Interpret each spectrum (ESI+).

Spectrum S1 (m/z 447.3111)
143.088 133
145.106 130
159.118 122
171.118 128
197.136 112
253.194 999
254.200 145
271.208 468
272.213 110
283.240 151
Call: The ion is C27H43O5+. Confidence 0.96. Retention time: 4.4 min.
Peaks:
159.118: C12H15+
253.194: C19H25+
271.208: C19H27O+
283.240: C21H31+

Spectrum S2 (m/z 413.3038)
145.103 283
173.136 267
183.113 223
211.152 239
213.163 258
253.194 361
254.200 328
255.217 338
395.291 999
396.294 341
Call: The ion is C27H41O3+. Class: Steroids and steroid derivatives. Possibly formed in the source. Confidence 0.99. Retention time: 4.4 min.
Peaks:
213.163: C16H21+
253.194: C19H25+
395.291: C27H39O2+

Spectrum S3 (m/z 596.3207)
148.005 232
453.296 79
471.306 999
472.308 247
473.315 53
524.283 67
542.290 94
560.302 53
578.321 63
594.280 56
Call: C29H51NNaO8S+; most likely C29H51NO8S as [M+Na]+. No structure assigned. Confidence 0.96. Retention time: 4.4 min.
Peaks:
148.005: C4H6NO3S+
Ranked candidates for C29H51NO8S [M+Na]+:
CC(CCC(O)C(C)C1C(O)CC2C3C(O)CC4CC(O)CCC4(C)C3CCC21C)C(=O)NCCS(=O)(=O)O (in silico) 7%
CC(CCC(O)C(C)C1CCC2C3C(O)CC4CC(O)CCC4(C)C3CC(O)C12C)C(=O)NCCS(=O)(=O)O (in silico) 4%
CC(CCCC(C)C1CC(O)C2C3CC(O)C4(O)CC(O)CCC4(C)C3CCC12C)C(=O)NCCS(=O)(=O)O 4%
other 85%

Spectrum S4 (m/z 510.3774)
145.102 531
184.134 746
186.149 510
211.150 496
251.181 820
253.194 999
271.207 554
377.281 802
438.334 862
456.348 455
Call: C29H52NO6+; most likely C29H51NO6 as [M+H]+. No structure assigned. Class: Steroids and steroid derivatives. Confidence 0.93. Retention time: 4.5 min.
Peaks:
145.102: C11H13+
184.134: C10H18NO2+
186.149: C10H20NO2+
251.181: C19H23+
253.194: C19H25+
271.207: C19H27O+
377.281: C27H37O+
438.334: C29H44NO2+
456.348: C29H46NO3+

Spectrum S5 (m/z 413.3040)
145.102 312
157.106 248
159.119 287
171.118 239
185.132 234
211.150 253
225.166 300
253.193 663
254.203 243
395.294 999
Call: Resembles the [M+H-2H2O]+ spectrum of trihydroxycholestanoic acid (CC(CCCC(C)C1CCC2C3C(O)CC4CC(O)CCC4(C)C3CC(O)C12C)C(=O)O, m/z 415.3207); the precursor differs by -H2. That gives C27H41O3+. The formula is firmer than the structure. Retention time: 5.0 min.
Peaks:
145.102: C11H13+
171.118: C13H15+
185.132: C14H17+
211.150: C16H19+
225.166: C17H21+
253.193: C19H25+
395.294: C27H39O2+

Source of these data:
Source given for the study: animalia
Acquired on: maXis
Preparation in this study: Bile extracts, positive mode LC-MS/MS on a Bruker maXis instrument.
Material: bile
Method: positive mode LC-MS/MS, maXis
Title: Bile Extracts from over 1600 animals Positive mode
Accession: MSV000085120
